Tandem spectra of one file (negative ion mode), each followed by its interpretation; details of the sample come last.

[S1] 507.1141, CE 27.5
m/z 507.1140(55%) [C23H23O13- (precursor)] 346.0855(4%) 345.0823(100%) [C14H17O10-] 303.0720(8%) [C12H15O9-] 195.0298(2%) 186.0167(2%) 183.0296(65%) [C8H7O5-] 182.0220(91%) [C8H6O5-•] 181.0140(6%) [C8H5O5-] 179.0347(3%) 165.0192(6%) [C8H5O4-] 161.0245(9%) [C9H5O3-] 153.0193(8%) [C7H5O4-] 141.0194(7%) [C6H5O4-] 140.0115(5%) 139.0038(3%) 137.0244(5%) [C7H5O3-] 135.0452(4%) 133.0297(4%) 111.0088(3%) 99.0087(3%) 83.0138(5%) [C4H3O2-]
Annotation: Likely formula C23H24O13 ([M-H]-, ion C23H23O13-).

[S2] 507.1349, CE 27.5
m/z 507.1351(100%) [C20H27O15- (precursor)] 397.0782(2%) 234.0174(3%) 195.0300(4%) 183.0297(66%) [C8H7O5-] 182.0220(97%) [C8H6O5-•] 181.0141(7%) [C8H5O5-] 165.9908(3%) 165.0191(7%) [C8H5O4-] 153.0192(5%) [C7H5O4-] 151.0037(2%) 141.0193(4%) [C6H5O4-] 139.0036(3%) 137.0245(7%) [C7H5O3-] 121.0296(2%) 111.0089(4%) [C5H3O3-] 83.0138(3%)
Annotation: Likely formula C20H28O15 ([M-H]-, ion C20H27O15-). Likely class: Organooxygen compounds.

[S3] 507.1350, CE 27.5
m/z 507.1352(90%) [C20H27O15- (precursor)] 423.0938(2%) 345.0824(43%) [C14H17O10-] 195.0298(3%) 184.0329(2%) 183.0297(100%) [C8H7O5-] 182.0220(65%) [C8H6O5-•] 181.0142(24%) [C8H5O5-] 165.0191(9%) [C8H5O4-] 153.0193(19%) [C7H5O4-] 151.0036(3%) 141.0194(7%) [C6H5O4-] 140.0114(4%) 139.0037(2%) 137.0244(5%) [C7H5O3-] 111.0086(2%) 109.0297(3%)
Annotation: Ion formula C20H27O15-; adduct and structure open.

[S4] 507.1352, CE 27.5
m/z 507.1352(100%) [C20H27O15- (precursor)] 195.0298(4%) 183.0297(78%) [C8H7O5-] 182.0220(97%) [C8H6O5-•] 181.0142(7%) [C8H5O5-] 165.9907(4%) 165.0192(8%) [C8H5O4-] 153.0194(5%) [C7H5O4-] 141.0192(5%) [C6H5O4-] 139.0039(2%) 137.0244(5%) [C7H5O3-] 111.0089(4%) [C5H3O3-] 99.0088(2%) 83.0137(3%)
Annotation: Ion formula C20H27O15-; adduct and structure open. Likely class: Organooxygen compounds.

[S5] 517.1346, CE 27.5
m/z 517.1343(21%) [C25H25O12- (precursor)] 341.0867(3%) 323.0769(10%) [C15H15O8-] 306.0760(12%) [C15H14O7-•] 281.0669(2%) 272.0892(2%) 217.0505(4%) [C12H9O4-] 193.0503(14%) [C10H9O4-] 179.0348(79%) [C9H7O4-] 175.0399(8%) [C10H7O3-] 165.0556(3%) 162.0272(3%) 161.0243(100%) [C9H5O3-] 160.0172(6%) 143.0462(5%) 135.0452(71%) [C8H7O2-] 134.0375(18%) [C8H6O2-•] 133.0295(31%) [C8H5O2-] 132.0217(3%) 128.0352(4%)
Annotation: Likely formula C25H26O12 ([M-H]-, ion C25H25O12-). Likely class: Cinnamic acids and derivatives.

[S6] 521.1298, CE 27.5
m/z 521.1301(74%) [C24H25O13- (precursor)] 359.2797(3%) 345.0826(32%) [C14H17O10-] 327.0712(3%) 303.0717(3%) 193.0503(3%) 186.0168(2%) 183.0297(78%) [C8H7O5-] 182.0221(100%) [C8H6O5-•] 181.0145(9%) [C8H5O5-] 175.0401(4%) 165.0192(10%) [C8H5O4-] 160.0165(2%) 153.0194(8%) [C7H5O4-] 141.0195(5%) [C6H5O4-] 140.0115(3%) 139.0038(4%) 137.0245(7%) [C7H5O3-] 134.0373(3%) 121.0294(2%) 111.0090(3%) 99.0088(3%) 88.9879(2%) 83.0139(5%) [C4H3O2-] 71.0137(3%) 61.9883(3%) 59.0137(3%)
Annotation: Likely formula C24H26O13 ([M-H]-, ion C24H25O13-).

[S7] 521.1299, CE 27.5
m/z 521.1298(78%) [C24H25O13- (precursor)] 345.0824(23%) [C14H17O10-] 327.0721(3%) 195.0297(2%) 193.0506(3%) 183.0297(87%) [C8H7O5-] 182.0220(100%) [C8H6O5-•] 181.0143(10%) [C8H5O5-] 175.0401(2%) 166.9985(2%) 165.9907(3%) 165.0192(9%) [C8H5O4-] 153.0193(7%) [C7H5O4-] 141.0193(4%) [C6H5O4-] 139.0037(3%) 137.0245(8%) [C7H5O3-] 134.0373(4%) 121.0294(2%) 111.0088(4%) 99.0087(3%) 83.0138(3%) 61.9882(4%)
Annotation: Likely formula C24H26O13 ([M-H]-, ion C24H25O13-). Likely class: Organooxygen compounds.

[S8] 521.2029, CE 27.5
m/z 521.2044(8%) [C26H33O11- (precursor)] 358.0326(17%) 341.1390(35%) [C20H21O5-] 311.1271(5%) 217.0140(45%) 205.0873(7%) [C12H13O3-] 190.0635(9%) 189.0550(9%) 189.0191(5%) 179.0561(25%) [C6H11O6-] 172.0530(6%) 161.0455(9%) [C6H9O5-] 161.0244(5%) [C9H5O3-] 160.0526(7%) 153.0193(13%) [C7H5O4-] 143.0352(9%) [C6H7O4-] 131.0347(5%) [C5H7O4-] 119.0350(43%) [C4H7O4-] 113.0245(31%) [C5H5O3-] 109.0295(9%) [C6H5O2-] 101.0244(44%) [C4H5O3-] 89.0244(100%) [C3H5O3-] 87.0088(5%) [C3H3O3-] 85.0295(12%) [C4H5O2-] 83.0138(5%) [C4H3O2-] 72.9931(7%) [C2HO3-] 71.0138(73%) [C3H3O2-] 59.0138(95%) [C2H3O2-]
Annotation: Ion formula C26H33O11-; adduct and structure open. Likely class: Lignan glycosides.

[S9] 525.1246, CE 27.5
m/z 525.1241(12%) [C23H25O14- (precursor)] 371.0980(27%) [C16H19O10-] 346.0867(4%) 345.0822(100%) [C14H17O10-] 327.0727(4%) [C14H15O9-] 209.0453(20%) [C10H9O5-] 208.0376(31%) [C10H8O5-•] 195.0297(3%) 184.0355(3%) 183.0296(77%) [C8H7O5-] 182.0219(75%) [C8H6O5-•] 181.0505(12%) [C9H9O4-] 181.0146(7%) [C8H5O5-] 179.0347(2%) 167.0346(2%) 165.0192(16%) [C8H5O4-] 153.0197(5%) [C7H5O4-] 152.0477(7%) 141.0193(6%) [C6H5O4-] 139.0396(3%) 137.0243(12%) [C7H5O3-] 135.0451(16%) [C8H7O2-] 111.0086(2%) 109.0294(11%) [C6H5O2-] 69.9618(3%)
Annotation: Likely formula C23H26O14 ([M-H]-, ion C23H25O14-).

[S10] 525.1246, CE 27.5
m/z 525.1243(11%) [C23H25O14- (precursor)] 507.1137(5%) [C23H23O13- (H2O lost)] 387.0933(10%) [C16H19O11-] 346.0865(3%) 345.0824(100%) [C14H17O10-] 327.0719(18%) [C14H15O9-] 196.0377(6%) 195.0303(3%) 183.0297(62%) [C8H7O5-] 182.0220(58%) [C8H6O5-•] 181.0142(16%) [C8H5O5-] 167.0345(2%) 165.0189(4%) [C8H5O4-] 161.0237(2%) 153.0193(12%) [C7H5O4-] 141.0194(3%) 137.0243(10%) [C7H5O3-] 135.0452(35%) [C8H7O2-] 109.0296(3%) 83.0139(2%)
Annotation: Likely formula C23H26O14 ([M-H]-, ion C23H25O14-).

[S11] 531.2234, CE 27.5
m/z 531.2215(81%) [C28H35O10- (precursor)] 373.2592(3%) 221.0455(4%) [C11H9O5-] 203.0349(17%) [C11H7O4-] 179.0348(11%) [C9H7O4-] 177.0552(4%) 163.0401(16%) [C9H7O3-] 162.0276(3%) 161.0243(100%) [C9H5O3-] 145.0295(76%) [C9H5O2-] 135.0452(19%) [C8H7O2-] 133.0295(35%) [C8H5O2-] 132.0218(2%) 119.0502(9%) [C8H7O-] 117.0346(22%) [C8H5O-] 115.0037(2%) 101.0244(2%) 71.0138(5%) [C3H3O2-] 61.9883(7%)
Annotation: Likely formula C28H36O10 ([M-H]-, ion C28H35O10-).

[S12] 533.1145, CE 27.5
m/z 533.1143(100%) [C21H25O16- (precursor)] 443.0826(3%) [C18H19O13- (C3H6O3 lost)] 385.0779(5%) [C16H17O11-] 370.0533(9%) [C15H14O11-•] 309.0253(9%) [C13H9O9-] 280.0222(10%) [C12H8O8-•] 263.0195(2%) [C12H7O7-] 251.0195(13%) [C11H7O7-] 235.0248(6%) [C11H7O6-] 229.0351(4%) [C9H9O7-] 223.0246(10%) [C10H7O6-] 222.0167(7%) [C10H6O6-•] 221.0094(3%) 207.0303(2%) [C10H7O5-] 196.0372(3%) [C9H8O5-•] 195.0294(2%) [C9H7O5-] 189.0403(7%) [C7H9O6-] 181.0142(5%) [C8H5O5-] 153.0191(4%) [C7H5O4-] 139.0039(2%) 137.0245(3%) [C7H5O3-] 127.0037(6%) [C5H3O4-] 125.0244(3%) [C6H5O3-] 99.0088(17%) [C4H3O3-] 95.0136(2%) [C5H3O2-] 83.0138(4%) [C4H3O2-] 81.0347(2%) [C5H5O-] 59.0137(2%) [C2H3O2-]
Annotation: Likely formula C21H26O16 ([M-H]-, ion C21H25O16-).

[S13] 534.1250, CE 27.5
m/z 471.1292(6%) 307.0820(7%) [C15H15O7-] 163.0400(11%) [C9H7O3-] 145.0295(9%) [C9H5O2-] 119.0502(6%) [C8H7O-] 61.9883(100%)
Annotation: Formula only (level 4): ion C24H24NO13-; adduct uncertain.

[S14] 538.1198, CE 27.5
m/z 475.1255(21%) 441.1401(5%) 345.0828(4%) 328.0760(3%) 327.0722(88%) [C14H15O9-] 306.0768(3%) 225.0406(3%) 207.0297(3%) 183.0297(56%) [C8H7O5-] 182.0220(61%) [C8H6O5-•] 181.0143(41%) [C8H5O5-] 167.0343(3%) 165.0189(6%) [C8H5O4-] 161.0241(4%) [C9H5O3-] 153.0194(28%) [C7H5O4-] 147.0452(7%) [C9H7O2-] 143.0465(3%) 141.0190(3%) 139.0404(3%) 137.0242(8%) [C7H5O3-] 128.0358(2%) 125.0248(3%) 109.0292(3%) 97.0294(2%) 88.9881(3%) 83.0139(4%) 61.9883(100%) 59.0137(4%) [C2H3O2-]
Annotation: Precursor ion composition C23H24NO14-; no structure assigned.

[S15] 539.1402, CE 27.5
m/z 539.1389(41%) [C24H27O14- (precursor)] 430.1071(5%) 429.1032(100%) [C18H21O12-] 397.0773(4%) 377.0872(8%) [C18H17O9-] 376.0794(9%) 303.0502(8%) 267.0504(25%) [C12H11O7-] 266.0428(65%) [C12H10O7-•] 239.0563(4%) [C11H11O6-] 235.0245(27%) [C11H7O6-] 234.0167(20%) [C11H6O6-•] 218.9932(3%) 211.1339(5%) [C12H19O3-] 207.0297(14%) [C10H7O5-] 206.0216(2%) 205.0141(2%) 193.0140(11%) [C9H5O5-] 183.0296(3%) 182.0222(2%) 179.0348(8%) [C9H7O4-] 165.0192(35%) [C8H5O4-] 153.0194(2%) 138.0322(2%) 137.0244(8%) [C7H5O3-] 125.0244(2%) 109.0294(65%) [C6H5O2-] 83.0137(2%)
Annotation: Tentative composition C24H27O14-.

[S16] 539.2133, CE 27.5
m/z 539.2130(100%) [C26H35O12- (precursor)] 377.1597(14%) [C20H25O7-] 376.1523(26%) [C20H24O7-•] 359.1500(2%) [C20H23O6-] 349.1651(3%) [C19H25O6-] 347.1490(3%) 335.1552(2%) 334.1416(2%) 333.1342(6%) [C18H21O6-] 307.1553(2%) [C17H23O5-] 305.1394(7%) [C17H21O5-] 293.1399(5%) [C16H21O5-] 247.0600(2%) 233.0454(14%) [C12H9O5-] 219.0656(2%) 207.0298(4%) [C10H7O5-] 205.0504(9%) [C11H9O4-] 191.0350(5%) [C10H7O4-] 183.0299(3%) [C8H7O5-] 182.0219(3%) [C8H6O5-•] 181.0143(2%) [C8H5O5-] 179.0351(2%) [C9H7O4-] 177.0556(3%) [C10H9O3-] 165.0193(5%) [C8H5O4-] 163.0401(5%) [C9H7O3-] 141.0195(7%) [C6H5O4-] 99.0089(2%) [C4H3O3-] 83.0138(6%) [C4H3O2-]
Annotation: Likely formula C26H36O12 ([M-H]-, ion C26H35O12-).

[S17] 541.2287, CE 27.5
m/z 541.2297(79%) [C26H37O12- (precursor)] 523.2216(4%) 425.1447(10%) [C20H25O10-] 379.1182(9%) 345.1214(2%) 345.0822(28%) [C14H17O10-] 335.1292(5%) 327.0720(25%) [C14H15O9-] 263.0915(2%) 262.0849(7%) 213.1499(3%) 213.0551(10%) [C13H9O3-] 195.0290(2%) 189.0556(9%) [C11H9O3-] 184.0334(3%) 183.0297(94%) [C8H7O5-] 182.0220(100%) [C8H6O5-•] 181.0141(23%) [C8H5O5-] 165.9907(3%) 165.0190(13%) [C8H5O4-] 153.0190(12%) [C7H5O4-] 141.0193(2%) 139.0042(2%) 137.0240(9%) [C7H5O3-] 121.0299(3%) 111.0090(4%) 83.0140(3%) 61.9882(3%)
Annotation: Likely formula C26H38O12 ([M-H]-, ion C26H37O12-).

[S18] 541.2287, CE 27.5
m/z 541.2288(92%) [C26H37O12- (precursor)] 183.0297(85%) [C8H7O5-] 182.0220(100%) [C8H6O5-•] 181.0143(9%) [C8H5O5-] 166.9983(2%) 165.9907(3%) 165.0192(9%) [C8H5O4-] 153.0195(5%) [C7H5O4-] 141.0195(4%) [C6H5O4-] 139.0038(4%) 137.0244(6%) [C7H5O3-] 111.0088(3%) 83.0138(2%)
Annotation: Likely formula C26H38O12 ([M-H]-, ion C26H37O12-).

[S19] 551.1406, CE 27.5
m/z 551.1448(10%) [C25H27O14- (precursor)] 389.1826(6%) 371.2429(10%) 345.0825(51%) [C14H17O10-] 327.0719(100%) [C14H15O9-] 285.0398(6%) [C15H9O6-] 223.0613(7%) [C11H11O5-] 203.0349(16%) [C11H7O4-] 183.0298(62%) [C8H7O5-] 182.0221(53%) [C8H6O5-•] 181.0142(63%) [C8H5O5-] 165.0194(8%) [C8H5O4-] 164.0477(7%) 161.0245(29%) [C9H5O3-] 153.0193(46%) [C7H5O4-] 149.0244(16%) [C8H5O3-] 137.0241(7%) [C7H5O3-] 135.0455(9%) [C8H7O2-] 133.0298(9%) [C8H5O2-] 121.0295(5%) [C7H5O2-] 109.0293(5%) [C6H5O2-] 101.0245(5%) [C4H5O3-] 89.0245(9%) [C3H5O3-] 88.9881(5%) [C2HO4-] 83.0138(5%) [C4H3O2-] 71.0138(11%) [C3H3O2-] 61.9883(7%) 59.0138(16%) [C2H3O2-]
Annotation: Likely formula C25H28O14 ([M-H]-, ion C25H27O14-).

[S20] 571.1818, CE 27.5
m/z 539.1933(6%) 426.1479(2%) 425.1451(35%) [C20H25O10-] 408.1382(4%) 407.1344(100%) [C20H23O9-] 335.1285(15%) [C21H19O4-] 291.0662(9%) [C18H11O4-] 263.0918(13%) 262.0840(21%) 261.0766(28%) [C14H13O5-] 235.0975(14%) [C13H15O4-] 234.0861(3%) 233.0817(57%) [C13H13O4-] 233.0468(13%) [C12H9O5-] 218.0577(2%) 205.0502(5%) [C11H9O4-] 191.0346(3%) 183.0292(5%) 182.0219(7%) 178.0273(6%) 165.0194(4%) [C8H5O4-] 163.0399(12%) [C9H7O3-] 150.0323(5%) 147.0813(3%) 129.0708(4%) [C10H9-] 119.0502(14%) [C8H7O-] 83.0138(12%) [C4H3O2-] 61.9881(4%)
Annotation: Likely formula C29H32O12 ([M-H]-, ion C29H31O12-).

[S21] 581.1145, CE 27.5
m/z 346.0852(3%) 345.0825(55%) [C14H17O10-] 183.0297(26%) [C8H7O5-] 182.0220(26%) [C8H6O5-•] 181.0142(2%) 165.0192(2%) 88.9880(100%) [C2HO4-] 60.9930(16%) [CHO3-]
Annotation: Tentative composition C25H25O16-.

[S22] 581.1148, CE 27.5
m/z 491.1194(28%) [C23H23O12- (C2H2O4 lost)] 487.1010(3%) 459.0571(10%) [C21H15O12-] 417.1194(5%) [C21H21O9-] 345.0824(10%) [C14H17O10-] 301.0349(9%) [C15H9O7-] 300.0275(6%) 274.0808(4%) 273.0767(100%) [C15H13O5-] 271.0238(4%) 183.0297(19%) [C8H7O5-] 182.0220(24%) [C8H6O5-•] 181.0143(3%) 179.0349(9%) [C9H7O4-] 167.0349(68%) [C8H7O4-] 163.0402(2%) 153.0194(3%) 151.0036(5%) 145.0295(9%) [C9H5O2-] 125.0244(12%) [C6H5O3-] 123.0452(26%) [C7H7O2-] 121.0298(3%) 119.0502(12%) [C8H7O-] 93.0346(8%) [C6H5O-] 88.9881(6%) [C2HO4-] 83.0138(5%) [C4H3O2-] 81.0345(8%) [C5H5O-] 61.9883(19%)
Annotation: Level 4: C25H25O16-.

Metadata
Source given for the study: Pleuropterus multiflorus
Instrument: Q Exactive
Study: Reference metabolome of Pleuropterus multiflorus, several tissues, redundant spectra removed
